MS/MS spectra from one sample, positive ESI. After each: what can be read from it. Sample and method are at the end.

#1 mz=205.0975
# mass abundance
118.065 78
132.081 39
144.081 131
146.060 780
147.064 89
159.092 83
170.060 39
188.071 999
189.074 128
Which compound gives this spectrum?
[M+H]+ of Tryptophan (C11H12N2O2); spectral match. NC(Cc1c[nH]c2ccccc12)C(=O)O Could also be O=C(O)CNCc1c[nH]c2ccccc12. tR 1.0 min.
Assigned peaks: 188.071 C11H10NO2+ loss of NH3; 170.060 C11H8NO+ loss of H2O + NH3; 159.092 C10H11N2+ loss of CH2O2; 146.060 C9H8NO+ loss of C2H5NO; 144.081 C10H10N+ loss of CH3NO2; 132.081 C9H10N+ loss of C2H3NO2; 118.065 C8H8N+ loss of C3H5NO2

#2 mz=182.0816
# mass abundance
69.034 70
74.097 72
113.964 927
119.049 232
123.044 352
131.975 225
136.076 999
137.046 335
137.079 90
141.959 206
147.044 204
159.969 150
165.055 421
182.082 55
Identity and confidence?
Best structure, with high confidence: Tyrosine, NC(Cc1ccc(O)cc1)C(=O)O (C9H11NO3, [M+H]+). Likely class: Carboxylic acids and derivatives. Confidence 0.94. tR 0.3 min.
Possible structures for C9H11NO3 [M+H]+ (probability): Tyrosine, NC(Cc1ccc(O)cc1)C(=O)O: 0.94; not listed: 0.06
Assigned peaks: 182.082 C9H12NO3+ precursor; 165.055 C9H9O3+ loss of NH3; 147.044 C9H7O2+ loss of H2O + NH3; 136.076 C8H10NO+ tyrosine immonium; 123.044 C7H7O2+ loss of C2H5NO; 119.049 C8H7O+ loss of CH5NO2; 69.034 C4H5O+

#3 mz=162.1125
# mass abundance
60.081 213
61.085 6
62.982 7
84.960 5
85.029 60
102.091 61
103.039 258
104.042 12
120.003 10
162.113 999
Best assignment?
Ion formula C7H16NO3+; adduct and structure open. Confidence 1.00. tR 0.3 min.
Assigned peaks: 162.113 C7H16NO3+ precursor; 103.039 C4H7O3+ loss of C3H9N; 102.091 C5H12NO+ loss of C2H4O2; 85.029 C4H5O2+ loss of C3H11NO; 60.081 C3H10N+

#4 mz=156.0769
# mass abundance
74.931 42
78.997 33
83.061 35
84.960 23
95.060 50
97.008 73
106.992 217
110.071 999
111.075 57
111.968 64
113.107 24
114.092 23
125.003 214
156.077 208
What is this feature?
Best structure, with high confidence: histidine, NC(Cc1c[nH]cn1)C(=O)O (C6H9N3O2, [M+H]+). Likely class: Carboxylic acids and derivatives. Confidence 0.94. tR 0.5 min.
Possible structures for C6H9N3O2 [M+H]+ (probability): histidine, NC(Cc1c[nH]cn1)C(=O)O: 0.94; not listed: 0.06
Assigned peaks: 156.077 C6H10N3O2+ precursor; 110.071 C5H8N3+ histidine immonium; 95.060 C5H7N2+ loss of CH3NO2

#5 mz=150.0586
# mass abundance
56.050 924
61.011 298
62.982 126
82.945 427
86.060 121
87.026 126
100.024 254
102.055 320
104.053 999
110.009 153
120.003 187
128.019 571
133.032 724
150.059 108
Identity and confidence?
Best structure, with high confidence: Methionine, CSCCC(N)C(=O)O (C5H11NO2S, [M+H]+). Likely class: Carboxylic acids and derivatives. Confidence 0.94. tR 0.3 min.
Possible structures for C5H11NO2S [M+H]+ (probability): Methionine, CSCCC(N)C(=O)O: 0.94; not listed: 0.06
Assigned peaks: 150.059 C5H12NO2S+ precursor; 133.032 C5H9O2S+ loss of NH3; 104.053 C4H10NS+ loss of CH2O2; 102.055 C4H8NO2+ loss of CH4S; 87.026 C4H7S+ loss of CH5NO2; 86.060 C4H8NO+ loss of CH4OS; 61.011 C2H5S+ loss of C3H7NO2; 56.050 C3H6N+ loss of C2H6O2S

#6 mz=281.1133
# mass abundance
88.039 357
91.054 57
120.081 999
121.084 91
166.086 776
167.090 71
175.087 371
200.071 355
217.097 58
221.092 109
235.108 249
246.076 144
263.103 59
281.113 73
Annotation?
[M+H]+, C13H16N2O5, NC(CC(=O)O)C(O)=NC(Cc1ccccc1)C(=O)O, Asp-Phe [level 2]. tR 1.1 min.
Assigned peaks: 281.113 C13H17N2O5+ precursor; 263.103 C13H15N2O4+ loss of H2O; 246.076 C13H12NO4+ loss of H2O + NH3; 235.108 C12H15N2O3+ loss of CH2O2; 221.092 C11H13N2O3+ loss of C2H4O2; 217.097 C12H13N2O2+ loss of CH2O2 + H2O; 200.071 C12H10NO2+ loss of CH7NO3; 175.087 C10H11N2O+; 166.086 C9H12NO2+; 120.081 C8H10N+ phenylalanine immonium; 91.054 C7H7+ benzyl/tropylium; 88.039 C3H6NO2+

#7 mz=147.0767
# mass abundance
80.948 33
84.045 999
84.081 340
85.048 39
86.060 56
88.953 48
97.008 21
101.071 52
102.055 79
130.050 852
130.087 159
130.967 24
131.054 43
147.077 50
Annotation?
Glutamine, C5H10N2O3, [M+H]+, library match (level 2). SMILES N=C(O)CCC(N)C(=O)O. tR 0.5 min.
Assigned peaks: 147.077 C5H11N2O3+ precursor; 130.050 C5H8NO3+ loss of NH3; 102.055 C4H8NO2+ loss of CH3NO; 101.071 C4H9N2O+ loss of CH2O2; 84.045 C4H6NO+ loss of CH5NO2

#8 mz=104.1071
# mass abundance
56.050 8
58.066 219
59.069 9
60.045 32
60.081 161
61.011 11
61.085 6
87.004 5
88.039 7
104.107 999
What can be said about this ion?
Best structure, with high confidence: Choline, C[N+](C)(C)CCO (C5H14NO, [M]+). Confidence 0.91. tR 0.3 min.
Possible structures for C5H14NO [M]+ (probability): Choline, C[N+](C)(C)CCO: 0.91; not listed: 0.09
Assigned peaks: 104.107 C5H14NO+ precursor; 60.081 C3H10N+ protonated trimethylamine; 60.045 C2H6NO+ loss of C3H8; 58.066 C3H8N+ dimethyliminium

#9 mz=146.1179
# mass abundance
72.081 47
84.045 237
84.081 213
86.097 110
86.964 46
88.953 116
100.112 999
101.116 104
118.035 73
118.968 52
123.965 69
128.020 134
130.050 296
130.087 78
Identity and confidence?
Ion formula C7H16NO2+; adduct and structure open. Likely class: Carboxylic acids and derivatives. Confidence 1.00. tR 0.8 min.
Assigned peaks: 130.087 C6H12NO2+ loss of CH4; 100.112 C6H14N+ loss of CH2O2; 86.097 C5H12N+ loss of C2H4O2; 84.081 C5H10N+ loss of C2H6O2; 84.045 C4H6NO+ loss of C3H10O; 72.081 C4H10N+ loss of C3H6O2

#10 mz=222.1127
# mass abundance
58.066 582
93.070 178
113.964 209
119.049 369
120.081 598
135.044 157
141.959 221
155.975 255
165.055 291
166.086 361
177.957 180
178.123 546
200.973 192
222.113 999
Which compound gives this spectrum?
Ion formula C12H16NO3+; adduct and structure open. Confidence 1.00. tR 1.0 min.
Assigned peaks: 222.113 C12H16NO3+ precursor; 178.123 C11H16NO+ loss of CO2; 166.086 C9H12NO2+ loss of C3H4O; 165.055 C9H9O3+ loss of C3H7N; 135.044 C8H7O2+ loss of C4H9NO; 120.081 C8H10N+; 119.049 C8H7O+; 93.070 C7H9+; 58.066 C3H8N+

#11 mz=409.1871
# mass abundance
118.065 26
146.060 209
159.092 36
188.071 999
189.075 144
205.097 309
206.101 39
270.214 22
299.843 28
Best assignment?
Ion formula C22H25N4O4+; adduct and structure open. Likely class: Indoles and derivatives. Confidence 0.99. tR 1.1 min.
Possible structures for C11H12N2O2 [2M+H]+ (probability): Tryptophan, NC(Cc1c[nH]c2ccccc12)C(=O)O: 0.30; not listed: 0.70
Assigned peaks: 205.097 C11H13N2O2+; 188.071 C11H10NO2+; 146.060 C9H8NO+

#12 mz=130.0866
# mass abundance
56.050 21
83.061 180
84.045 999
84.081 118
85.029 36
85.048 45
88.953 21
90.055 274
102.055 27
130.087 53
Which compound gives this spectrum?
C6H12NO2+; most likely C6H11NO2 as [M+H]+. No structure assigned. Likely class: Carboxylic acids and derivatives. Confidence 0.98. tR 0.2 min.
Possible structures for C6H11NO2 [M+H]+ (probability): Pipecolic acid, O=C(O)C1CCCCN1: 0.35; 2-(prop-1-en-2-ylamino)propanoic acid, C=C(C)NC(C)C(=O)O: 0.07; not listed: 0.58
Assigned peaks: 130.087 C6H12NO2+ precursor; 90.055 C3H8NO2+ loss of C3H4; 84.081 C5H10N+ loss of CH2O2; 84.045 C4H6NO+ loss of C2H6O

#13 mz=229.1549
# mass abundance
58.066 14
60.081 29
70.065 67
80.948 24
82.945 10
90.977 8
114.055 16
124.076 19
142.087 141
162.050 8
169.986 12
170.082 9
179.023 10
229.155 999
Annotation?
Ion formula C11H21N2O3+; adduct and structure open. Likely class: Carboxylic acids and derivatives. Confidence 1.00. tR 0.4 min.
Possible structures for C11H20N2O3 [M]+ (probability): Tmap, CC(C(=O)N1CCCC1C(=O)[O-])[N+](C)(C)C: 0.30; not listed: 0.70
Assigned peaks: 229.155 C11H21N2O3+ precursor; 170.082 C8H12NO3+ loss of C3H9N; 142.087 C7H12NO2+ loss of C4H9NO; 124.076 C7H10NO+; 114.055 C5H8NO2+; 70.065 C4H8N+; 60.081 C3H10N+; 58.066 C3H8N+

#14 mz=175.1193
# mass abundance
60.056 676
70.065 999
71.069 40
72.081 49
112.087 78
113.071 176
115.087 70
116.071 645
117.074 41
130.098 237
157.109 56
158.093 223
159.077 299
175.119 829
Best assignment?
[M+H]+, C6H14N4O2, N(CCCC(N)C(=O)O)C(=N)N, Arginine [level 2]. Compound class: Carboxylic acids and derivatives. tR 0.2 min.
Assigned peaks: 175.119 C6H15N4O2+ precursor; 158.093 C6H12N3O2+ loss of NH3; 157.109 C6H13N4O+ loss of H2O; 130.098 C5H12N3O+ loss of CH3NO; 116.071 C5H10NO2+ loss of CH5N3; 115.087 C5H11N2O+ loss of CH4N2O; 113.071 C5H9N2O+ loss of CH6N2O; 112.087 C5H10N3+ loss of CH5NO2; 72.081 C4H10N+; 70.065 C4H8N+

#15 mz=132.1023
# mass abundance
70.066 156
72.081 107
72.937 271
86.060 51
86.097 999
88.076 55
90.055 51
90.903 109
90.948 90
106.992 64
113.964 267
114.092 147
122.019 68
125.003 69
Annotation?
C6H14NO2+; most likely C6H13NO2 as [M+H]+. No structure assigned. Likely class: Carboxylic acids and derivatives. Confidence 0.97. tR 0.8 min.
Possible structures for C6H13NO2 [M+H]+ (probability): Leucine, CC(C)CC(N)C(=O)O: 0.28; Isoleucine, CCC(C)C(N)C(=O)O: 0.12; Norleucine, CCCCC(N)C(=O)O: 0.05; not listed: 0.55
Assigned peaks: 114.092 C6H12NO+ loss of H2O; 90.055 C3H8NO2+ loss of C3H6; 88.076 C4H10NO+ loss of C2H4O; 86.097 C5H12N+ loss of CH2O2; 86.060 C4H8NO+ loss of C2H6O; 72.081 C4H10N+ loss of C2H4O2; 70.066 C4H8N+ loss of C2H6O2

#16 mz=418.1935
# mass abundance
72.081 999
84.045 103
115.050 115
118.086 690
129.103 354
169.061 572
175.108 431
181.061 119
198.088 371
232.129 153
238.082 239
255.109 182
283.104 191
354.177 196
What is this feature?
C16H28N5O8+; most likely C16H27N5O8 as [M+H]+. No structure assigned. Likely class: Polypeptides. Confidence 1.00. tR 0.4 min.
Possible structures for C16H27N5O8 [M+H]+ (probability): CC(C)C(NC(=O)CNC(=O)CNC(=O)CNC(=O)C(N)CCC(=O)O)C(=O)O (in silico): 0.21; not listed: 0.79
Assigned peaks: 354.177 C15H24N5O5+ loss of CH2O2 + H2O; 283.104 C11H15N4O5+; 238.082 C10H12N3O4+; 232.129 C9H18N3O4+; 198.088 C8H12N3O3+; 181.061 C8H9N2O3+; 175.108 C7H15N2O3+; 169.061 C7H9N2O3+; 129.103 C6H13N2O+; 118.086 C5H12NO2+; 115.050 C4H7N2O2+; 84.045 C4H6NO+; 72.081 C4H10N+

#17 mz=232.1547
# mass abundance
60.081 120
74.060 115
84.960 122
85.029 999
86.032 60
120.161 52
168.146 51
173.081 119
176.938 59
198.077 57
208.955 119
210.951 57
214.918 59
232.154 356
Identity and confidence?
CAR 4:0, C11H21NO4, [M+H]+; acylcarnitine by its class-specific fragments. tR 0.6 min.
Assigned peaks: 232.154 C11H22NO4+ precursor; 173.081 C8H13O4+ loss of C3H9N; 85.029 C4H5O2+; 74.060 C3H8NO+; 60.081 C3H10N+

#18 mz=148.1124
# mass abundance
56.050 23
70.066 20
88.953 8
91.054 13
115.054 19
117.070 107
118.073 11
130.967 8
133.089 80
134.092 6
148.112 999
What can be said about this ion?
Ion formula C10H14N+; adduct and structure open. Likely class: Benzene and substituted derivatives. Confidence 1.00. tR 1.0 min.
Assigned peaks: 148.112 C10H14N+ precursor; 133.089 C9H11N+•; 117.070 C9H9+ loss of CH5N; 91.054 C7H7+ loss of C3H7N; 70.066 C4H8N+ loss of C6H6; 56.050 C3H6N+ loss of C7H8

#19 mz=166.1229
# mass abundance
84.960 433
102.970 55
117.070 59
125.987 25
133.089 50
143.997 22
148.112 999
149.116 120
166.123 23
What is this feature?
Ion formula C10H16NO+; adduct and structure open. Likely class: Benzene and substituted derivatives. Confidence 1.00. tR 0.9 min.
Assigned peaks: 166.123 C10H16NO+ precursor; 148.112 C10H14N+ loss of H2O; 117.070 C9H9+ loss of CH7NO

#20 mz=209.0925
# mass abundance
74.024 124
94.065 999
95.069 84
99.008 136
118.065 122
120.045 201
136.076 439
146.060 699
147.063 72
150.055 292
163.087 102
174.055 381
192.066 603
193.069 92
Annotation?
Level 2: Kynurenine | C10H12N2O3 | [M+H]+ | Nc1ccccc1C(=O)CC(N)C(=O)O A positional isomer or stereoisomer could give the same spectrum. (Organic oxygen compounds > Organooxygen compounds). tR 0.5 min.
Assigned peaks: 192.066 C10H10NO3+ loss of NH3; 174.055 C10H8NO2+ loss of H2O + NH3; 163.087 C9H11N2O+ loss of CH2O2; 150.055 C8H8NO2+ loss of C2H5NO; 146.060 C9H8NO+ loss of CH5NO2; 136.076 C8H10NO+ loss of C2H3NO2; 120.045 C7H6NO+ loss of C3H7NO2; 118.065 C8H8N+ loss of C2H5NO3; 99.008 C4H3O3+; 94.065 C6H8N+; 74.024 C2H4NO2+

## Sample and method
Sample origin: Homo sapiens
Instrument: Q Exactive
Sample: material: serum
Study: U19 T1000 Serum Untargeted Metabolomics
Keywords: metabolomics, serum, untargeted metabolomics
